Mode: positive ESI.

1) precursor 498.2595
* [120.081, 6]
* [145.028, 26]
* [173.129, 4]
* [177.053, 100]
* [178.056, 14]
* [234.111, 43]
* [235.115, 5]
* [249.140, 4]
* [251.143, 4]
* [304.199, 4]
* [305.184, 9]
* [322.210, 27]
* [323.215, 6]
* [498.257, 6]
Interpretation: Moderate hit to Di-feruloyl-spermidine, COc1cc(C=CC(=O)NCCCCNCCCNC(=O)C=Cc2ccc(O)c(OC)c2)ccc1O; C27H35N3O6 as [M+H]+. The formula is firmer than the structure. (Phenols). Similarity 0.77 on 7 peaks. Retention time: 229 s.
Annotated peaks: 145.028 C9H5O2+ | 177.053 C8H7N3O2+• | 234.111 C13H16NO3+ | 305.184 C17H25N2O3+ loss of C10H11NO3 | 498.257 precursor

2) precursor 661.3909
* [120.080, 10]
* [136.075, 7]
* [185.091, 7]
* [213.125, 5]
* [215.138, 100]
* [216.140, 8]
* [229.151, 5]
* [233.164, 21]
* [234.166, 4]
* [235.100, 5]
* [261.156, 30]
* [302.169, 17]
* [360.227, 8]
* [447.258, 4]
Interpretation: Likely formula C33H52N6O8 ([M+H]+, ion C33H53N6O8+). Class: Polypeptides. Retention time: 239 s.
Chance of each structure for C33H52N6O8 [M+H]+: CC(C)CC(NC(=O)C(N)Cc1ccccc1)C(=O)NC(C(=O)NC(CO)C(=O)N1CCCC1C(=O)NC(C(=O)O)C(C)C)C(C)C (in silico) (0.09) | CCC(C)C(NC(=O)C(N)Cc1ccccc1)C(=O)NC(C(=O)NC(CO)C(=O)N1CCCC1C(=O)NC(C(=O)O)C(C)C)C(C)C (in silico) (0.05) | something else (0.86)
Annotated peaks: 120.080 C8H10N+ | 136.075 C8H10NO+ | 233.164 C14H21N2O+ | 261.156 C10H21N4O4+ | 302.169 C11H22N6O4+• | 360.227 C20H30N3O3+

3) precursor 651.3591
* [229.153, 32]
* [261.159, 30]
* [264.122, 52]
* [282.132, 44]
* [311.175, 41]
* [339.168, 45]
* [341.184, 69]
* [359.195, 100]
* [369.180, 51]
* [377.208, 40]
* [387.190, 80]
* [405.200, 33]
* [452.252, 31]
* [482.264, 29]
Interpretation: Likely formula C32H50N4O10 ([M+H]+, ion C32H51N4O10+). Class: Carboxylic acids and derivatives. Retention time: 241 s.
Chance of each structure for C32H50N4O10 [M+H]+: CC(C)CC(NC(=O)C(Cc1ccccc1)NCC(=O)C(O)C(O)C(O)CO)C(=O)NC(CC(C)C)C(=O)N1CCCC1C(=O)O (in silico) (0.18) | something else (0.82)
Annotated peaks: 261.159 C15H21N2O2+ | 264.122 C14H18NO4+ | 311.175 C19H23N2O2+ | 339.168 C20H23N2O3+ | 359.195 C20H27N2O4+ | 369.180 C21H25N2O4+ | 377.208 C20H29N2O5+ | 387.190 C21H27N2O5+ | 452.252 C23H36N2O7+•

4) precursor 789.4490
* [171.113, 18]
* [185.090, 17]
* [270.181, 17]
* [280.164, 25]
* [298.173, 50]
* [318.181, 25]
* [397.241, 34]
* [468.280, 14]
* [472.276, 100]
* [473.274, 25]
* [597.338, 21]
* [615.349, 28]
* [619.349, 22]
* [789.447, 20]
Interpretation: Likely formula C38H60N8O10 ([M+H]+, ion C38H61N8O10+). Class: Polypeptides. Retention time: 246 s.
Annotated peaks: 171.113 C8H15N2O2+ | 270.181 C13H24N3O3+ | 318.181 C17H24N3O3+ | 472.276 C21H38N5O7+ | 789.447 precursor

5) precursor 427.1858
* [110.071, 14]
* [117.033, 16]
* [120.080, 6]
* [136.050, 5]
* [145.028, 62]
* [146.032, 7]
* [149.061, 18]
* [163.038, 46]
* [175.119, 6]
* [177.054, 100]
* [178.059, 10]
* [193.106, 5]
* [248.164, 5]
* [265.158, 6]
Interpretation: Likely formula C23H26N2O6 ([M+H]+, ion C23H27N2O6+). Retention time: 247 s.
Chance of each structure for C23H26N2O6 [M+H]+: COc1cc(C=CC(=O)NCCCCNC(=O)C=Cc2ccc(O)c(O)c2)ccc1O (in silico) (0.20) | something else (0.80)
Annotated peaks: 117.033 C8H5O+ | 120.080 C8H10N+ | 145.028 C9H5O2+ | 163.038 C9H7O3+ | 177.054 C10H9O3+ | 248.164 C15H22NO2+ loss of C8H5NO4 | 265.158 C19H21O+ loss of C4H6N2O5

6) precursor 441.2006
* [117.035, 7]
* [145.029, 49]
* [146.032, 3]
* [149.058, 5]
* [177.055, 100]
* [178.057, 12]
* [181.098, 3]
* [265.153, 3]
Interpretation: Tentative: Diferuloyl putrescine (C24H28N2O6, [M+H]+), COc1cc(C=CC(=O)NCCCCNC(=O)C=Cc2ccc(O)c(OC)c2)ccc1O, or a close isomer. Class: Phenols. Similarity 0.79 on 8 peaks. Retention time: 254 s.
Annotated peaks: 145.029 C9H5O2+ | 177.055 C10H9O3+

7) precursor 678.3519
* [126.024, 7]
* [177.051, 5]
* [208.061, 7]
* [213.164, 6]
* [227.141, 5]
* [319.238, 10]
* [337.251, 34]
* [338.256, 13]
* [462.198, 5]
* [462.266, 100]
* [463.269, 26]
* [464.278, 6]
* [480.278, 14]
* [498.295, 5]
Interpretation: Likely formula C32H55NO12S ([M+H]+, ion C32H56NO12S+). Class: Steroids and steroid derivatives. Retention time: 261 s.
Chance of each structure for C32H55NO12S [M+H]+: CC(CCC(=O)NCCS(=O)(=O)O)C1CCC2C3C(O)CC4CC(OC5OC(CO)C(O)C(O)C5O)CCC4(C)C3CC(O)C12C (0.43) | something else (0.57)
Annotated peaks: 208.061 C10H10NO4+ | 213.164 C16H21+ | 337.251 C24H33O+ | 464.278 C29H38NO4+

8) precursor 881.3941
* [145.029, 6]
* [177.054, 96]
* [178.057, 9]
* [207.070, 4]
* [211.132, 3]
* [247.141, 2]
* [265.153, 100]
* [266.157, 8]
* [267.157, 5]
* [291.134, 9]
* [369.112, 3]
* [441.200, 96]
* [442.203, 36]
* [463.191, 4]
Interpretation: The ion is C48H57N4O12+. Retention time: 262 s.
Annotated peaks: 177.054 C10H9O3+ | 265.153 C14H21N2O3+ | 291.134 C15H19N2O4+

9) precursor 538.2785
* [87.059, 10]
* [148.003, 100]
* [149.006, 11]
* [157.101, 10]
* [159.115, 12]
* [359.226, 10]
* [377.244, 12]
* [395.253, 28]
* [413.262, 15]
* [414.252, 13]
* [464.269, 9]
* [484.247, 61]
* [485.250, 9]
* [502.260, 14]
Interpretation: [M+Na]+ of C26H45NO7S: Taurocholic acid, CC(CCC(=O)NCCS(=O)(=O)O)C1CCC2C3C(O)CC4CC(O)CCC4(C)C3CC(O)C12C, or an isomer much like it. Class: Steroids and steroid derivatives. Retention time: 273 s.
Chance of each structure for C26H45NO7S [M+Na]+: Taurocholic acid, CC(CCC(=O)NCCS(=O)(=O)O)C1CCC2C3C(O)CC4CC(O)CCC4(C)C3CC(O)C12C (0.20) | CC(CCC(=O)NCCS(=O)(=O)O)C1CCC2C3C(O)CC4CC(O)CCC4(C)C3(O)CCC12C (0.07) | CC(CCC(=O)NCCS(=O)(=O)O)C1CCC2(O)C3C(O)CC4CC(O)CCC4(C)C3CCC12C (0.07) | CC(CCC(=O)NCCS(=O)(=O)O)C1CCC2C3C(O)CC4CC(O)CCC4(C)C3C(O)CC12C (0.07) | CC(CCC(=O)NCCS(=O)(=O)O)C1CCC2C3CC(O)C4CC(O)CCC4(C)C3CC(O)C12C (0.06) | something else (0.53)
Annotated peaks: 157.101 C12H13+ | 359.226 C19H35O4S+ loss of C7H10NNaO3 | 414.252 C18H40NO7S+ loss of C8H5Na | 464.269 C22H42NO7S+ loss of C4H3Na

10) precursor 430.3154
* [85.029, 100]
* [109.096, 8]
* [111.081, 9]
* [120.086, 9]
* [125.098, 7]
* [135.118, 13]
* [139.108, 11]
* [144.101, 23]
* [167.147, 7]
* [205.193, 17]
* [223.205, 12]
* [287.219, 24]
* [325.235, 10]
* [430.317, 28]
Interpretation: [M+H]+ of CAR 16:1;O2, C23H43NO6 (rule-based lipid annotation). Retention time: 348 s.
Annotated peaks: 85.029 C4H5O2+ | 111.081 C7H11O+ | 144.101 C7H14NO2+ | 223.205 C15H27O+ | 325.235 C19H33O4+ loss of C4H11NO2 | 430.317 precursor

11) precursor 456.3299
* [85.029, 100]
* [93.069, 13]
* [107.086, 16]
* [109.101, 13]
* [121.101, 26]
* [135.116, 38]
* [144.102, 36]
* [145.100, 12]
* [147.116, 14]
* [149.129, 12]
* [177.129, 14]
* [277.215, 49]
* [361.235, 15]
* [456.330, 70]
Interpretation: CAR 18:2;O2, C25H45NO6, [M+H]+; acylcarnitine by its class-specific fragments. Only the carbons, unsaturation and extra oxygens of the chain are known. Retention time: 367 s.
Annotated peaks: 85.029 C4H5O2+ | 93.069 C7H9+ | 107.086 C8H11+ | 109.101 C8H13+ | 121.101 C9H13+ | 135.116 C10H15+ | 144.102 C7H14NO2+ | 145.100 C11H13+ | 147.116 C11H15+ | 277.215 C18H29O2+ loss of C7H17NO4 | 361.235 C22H33O4+ loss of C3H13NO2 | 456.330 precursor

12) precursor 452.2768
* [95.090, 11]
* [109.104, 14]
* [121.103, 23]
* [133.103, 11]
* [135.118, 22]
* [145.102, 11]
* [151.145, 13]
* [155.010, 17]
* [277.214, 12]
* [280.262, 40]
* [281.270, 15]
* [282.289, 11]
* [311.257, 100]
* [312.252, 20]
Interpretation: lysophosphatidylethanolamine; LPE 16:1; C21H42NO7P; [M+H]+. Retention time: 370 s.
Annotated peaks: 145.102 C11H13+ | 155.010 C3H8O5P+ | 280.262 C18H34NO+ loss of C3H9O6P | 311.257 C19H35O3+ loss of C2H8NO4P | 312.252 C18H34NO3+ loss of C3H9O4P

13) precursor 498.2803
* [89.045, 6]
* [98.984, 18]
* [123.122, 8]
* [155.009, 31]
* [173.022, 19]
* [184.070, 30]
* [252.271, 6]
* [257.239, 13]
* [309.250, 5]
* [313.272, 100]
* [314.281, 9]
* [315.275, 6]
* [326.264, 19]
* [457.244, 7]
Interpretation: The ion is C22H45NO9P+. Class: Glycerophospholipids. Retention time: 384 s.
Annotated peaks: 98.984 H4O4P+ | 313.272 C19H37O3+ loss of C3H8NO6P

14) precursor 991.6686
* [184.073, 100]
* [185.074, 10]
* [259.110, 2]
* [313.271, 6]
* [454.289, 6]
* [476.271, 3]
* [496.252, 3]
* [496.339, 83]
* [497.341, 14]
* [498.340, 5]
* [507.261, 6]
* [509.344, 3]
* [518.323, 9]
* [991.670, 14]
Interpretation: The ion is C48H101N2O14P2+. Class: Glycerophospholipids. Retention time: 395 s.
Annotated peaks: 184.073 C5H15NO4P+ | 991.670 precursor

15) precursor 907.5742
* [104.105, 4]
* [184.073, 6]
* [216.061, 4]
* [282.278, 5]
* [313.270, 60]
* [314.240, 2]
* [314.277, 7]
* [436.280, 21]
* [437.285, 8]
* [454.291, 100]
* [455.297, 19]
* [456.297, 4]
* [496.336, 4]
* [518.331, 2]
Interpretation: The ion is C42H89N2O14P2+. Class: Glycerophospholipids. Retention time: 395 s.
Annotated peaks: 184.073 C5H15NO4P+ | 282.278 C18H36NO+ | 436.280 C21H43NO6P+ | 454.291 C21H45NO7P+

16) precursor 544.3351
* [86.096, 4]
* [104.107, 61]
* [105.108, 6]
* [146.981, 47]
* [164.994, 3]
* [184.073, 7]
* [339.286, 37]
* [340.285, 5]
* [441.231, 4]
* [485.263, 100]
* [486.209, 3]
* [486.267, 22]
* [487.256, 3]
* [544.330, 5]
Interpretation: The ion is C26H52NNaO7P+. Class: Glycerophospholipids. Retention time: 411 s.
Annotated peaks: 86.096 C5H12N+ | 104.107 C5H14NO+ | 146.981 C2H5NaO4P+ | 339.286 C19H40NaO3+ | 340.285 C20H38NO3+ | 485.263 C23H43NaO7P+ loss of C3H9N

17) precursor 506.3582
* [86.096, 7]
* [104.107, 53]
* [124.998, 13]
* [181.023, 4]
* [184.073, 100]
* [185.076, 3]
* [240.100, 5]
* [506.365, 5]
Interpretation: The ion is C26H53NO6P+. Class: Glycerophospholipids. Retention time: 421 s.
Annotated peaks: 86.096 C5H12N+ | 104.107 C5H14NO+ | 184.073 C5H15NO4P+ | 506.365 precursor

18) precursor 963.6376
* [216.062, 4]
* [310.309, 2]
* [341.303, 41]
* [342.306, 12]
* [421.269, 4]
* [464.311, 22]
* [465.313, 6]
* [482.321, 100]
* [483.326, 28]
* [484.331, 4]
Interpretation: The ion is C46H97N2O14P2+. Class: Glycerophospholipids. Retention time: 434 s.
Annotated peaks: 341.303 C21H41O3+ | 464.311 C23H47NO6P+

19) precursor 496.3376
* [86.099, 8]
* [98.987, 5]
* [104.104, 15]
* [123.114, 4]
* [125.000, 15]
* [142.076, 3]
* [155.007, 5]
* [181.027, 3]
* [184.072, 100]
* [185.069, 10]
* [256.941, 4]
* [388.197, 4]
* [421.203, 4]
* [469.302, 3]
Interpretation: The ion is C24H51NO7P+. Class: Glycerophospholipids. Retention time: 434 s.
Annotated peaks: 125.000 C2H6O4P+ | 184.072 C5H15NO4P+

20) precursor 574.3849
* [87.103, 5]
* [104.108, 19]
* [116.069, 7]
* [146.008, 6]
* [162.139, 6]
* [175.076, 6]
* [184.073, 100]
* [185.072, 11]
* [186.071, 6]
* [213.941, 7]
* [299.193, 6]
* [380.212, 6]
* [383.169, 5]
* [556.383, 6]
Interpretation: Level 3: LPC 22:3 | C30H56NO7P | [M+H]+. The chain is known only by its carbons and double bonds. Retention time: 435 s.
Annotated peaks: 175.076 C11H11O2+ | 184.073 C5H15NO4P+

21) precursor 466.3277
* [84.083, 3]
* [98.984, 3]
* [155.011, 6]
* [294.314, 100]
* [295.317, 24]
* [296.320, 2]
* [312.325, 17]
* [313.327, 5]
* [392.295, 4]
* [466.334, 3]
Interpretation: Likely formula C23H48NO6P ([M+H]+, ion C23H49NO6P+). Class: Glycerophospholipids. Retention time: 446 s.
Chance of each structure for C23H48NO6P [M+H]+: CCCCCCCCC=CCCCCCCCCNCCOP(=O)(O)OCC(O)CO (in silico) (0.09) | something else (0.91)
Annotated peaks: 155.011 C3H8O5P+ | 294.314 C20H40N+ loss of C3H9O6P | 312.325 C20H42NO+ loss of C3H7O5P | 466.334 precursor

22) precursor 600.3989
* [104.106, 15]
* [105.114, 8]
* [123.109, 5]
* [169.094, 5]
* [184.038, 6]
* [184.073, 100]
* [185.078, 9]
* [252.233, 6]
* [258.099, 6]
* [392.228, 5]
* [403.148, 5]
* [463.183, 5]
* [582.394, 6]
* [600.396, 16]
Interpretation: Level 3: LPC 24:4 | C32H58NO7P | [M+H]+. Double-bond position and branching are not determined. Retention time: 448 s.
Annotated peaks: 104.106 C5H14NO+ | 184.038 C11H6NO2+ | 184.073 C5H15NO4P+ | 252.233 C16H30NO+ | 582.394 C32H57NO6P+ loss of H2O | 600.396 precursor

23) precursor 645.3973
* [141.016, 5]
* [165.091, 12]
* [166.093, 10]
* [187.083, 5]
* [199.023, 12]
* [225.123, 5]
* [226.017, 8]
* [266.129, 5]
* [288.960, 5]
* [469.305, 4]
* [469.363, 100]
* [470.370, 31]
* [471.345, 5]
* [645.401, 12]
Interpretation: Likely formula C35H58O9 ([M+Na]+, ion C35H58NaO9+). Retention time: 449 s.
Annotated peaks: 141.016 C4H6NaO4+ | 165.091 C10H13O2+ | 199.023 C8H7O6+ | 469.363 C29H50NaO3+ loss of C6H8O6 | 470.370 C29H51NaO3+• | 645.401 precursor

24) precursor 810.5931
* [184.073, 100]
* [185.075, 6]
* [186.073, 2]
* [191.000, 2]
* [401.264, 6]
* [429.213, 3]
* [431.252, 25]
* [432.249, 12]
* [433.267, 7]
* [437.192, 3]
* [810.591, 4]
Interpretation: PC 38:4, C46H84NO8P, [M+H]+; phosphatidylcholine by its class-specific fragments. Retention time: 465 s.
Annotated peaks: 184.073 C5H15NO4P+ | 401.264 C18H42O7P+ | 432.249 C21H39NO6P+ | 810.591 precursor

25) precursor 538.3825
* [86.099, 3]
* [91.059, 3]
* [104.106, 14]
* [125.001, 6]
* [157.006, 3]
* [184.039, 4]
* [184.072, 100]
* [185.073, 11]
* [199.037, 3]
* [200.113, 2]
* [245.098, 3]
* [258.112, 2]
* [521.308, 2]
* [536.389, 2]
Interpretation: Fragments are those of a lysophosphatidylcholine. Mass fits LPC 19:0, C27H56NO7P, as [M+H]+. The spectrum gives chain length, not branching or attachment site. Retention time: 466 s.
Annotated peaks: 104.106 C5H14NO+

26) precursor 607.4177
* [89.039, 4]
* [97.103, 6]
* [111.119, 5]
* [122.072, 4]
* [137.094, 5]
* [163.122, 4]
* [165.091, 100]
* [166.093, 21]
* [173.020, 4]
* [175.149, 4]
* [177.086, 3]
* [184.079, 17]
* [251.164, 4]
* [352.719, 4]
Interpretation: The ion is C35H59O8+. Class: Prenol lipids. Retention time: 475 s.
Annotated peaks: 89.039 C7H5+ | 165.091 C10H13O2+ | 251.164 C15H23O3+

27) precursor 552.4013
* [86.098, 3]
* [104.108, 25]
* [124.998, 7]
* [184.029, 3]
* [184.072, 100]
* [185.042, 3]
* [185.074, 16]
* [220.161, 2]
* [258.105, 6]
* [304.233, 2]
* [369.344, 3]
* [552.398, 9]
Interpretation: [M+H]+ of LPC 20:0, C28H58NO7P (rule-based lipid annotation). Branching and the place of the chain on the backbone are not determined. Retention time: 495 s.
Annotated peaks: 104.108 C5H14NO+ | 552.398 precursor

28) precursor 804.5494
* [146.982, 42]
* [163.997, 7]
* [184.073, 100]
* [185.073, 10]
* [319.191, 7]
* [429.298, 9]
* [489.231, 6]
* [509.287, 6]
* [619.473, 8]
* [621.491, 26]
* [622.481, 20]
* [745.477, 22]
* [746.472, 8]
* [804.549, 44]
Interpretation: The ion is C44H80NNaO8P+. Class: Glycerophospholipids. Retention time: 499 s.
Annotated peaks: 146.982 C2H5NaO4P+ | 319.191 C19H27O4+ | 619.473 C41H63O4+ loss of C3H17NNaO4P | 745.477 C41H71NaO8P+ loss of C3H9N | 746.472 C40H70NNaO8P+ loss of C4H10 | 804.549 precursor

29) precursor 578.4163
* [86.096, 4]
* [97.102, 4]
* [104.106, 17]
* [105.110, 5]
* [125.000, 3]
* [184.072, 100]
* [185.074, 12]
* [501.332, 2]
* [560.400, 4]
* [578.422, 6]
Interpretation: [M+H]+ of LPC 22:1, C30H60NO7P (rule-based lipid annotation). The chain is known only by its carbons and double bonds. Retention time: 500 s.
Annotated peaks: 97.102 C7H13+ | 104.106 C5H14NO+ | 184.072 C5H15NO4P+ | 578.422 precursor

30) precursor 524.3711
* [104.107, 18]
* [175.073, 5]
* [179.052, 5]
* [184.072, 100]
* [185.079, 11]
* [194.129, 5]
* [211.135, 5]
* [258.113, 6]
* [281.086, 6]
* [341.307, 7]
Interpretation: [M+H]+ of LPC 18:0, C26H54NO7P (rule-based lipid annotation). Branching and the place of the chain on the backbone are not determined. Retention time: 506 s.
Annotated peaks: 104.107 C5H14NO+ | 184.072 C5H15NO4P+

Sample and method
Sample origin: Mus musculus
Acquired on: maXis
This injection: treatment: gavage of phenylalanocholic, leucocholic and tyrosocholic acid mix; material: caecum; method: C18 reverse phase, ESI positive, maXis Impact HD; health: healthy; extract: methanol-water (7:3); background: antibiotic treated (ampicillin, vancomycin, neomycin, metronidazole)
Dataset: Antibiotic Mice All Tissue
Keywords: Antibiotics, Bile Acids, Mice tissue
Accession: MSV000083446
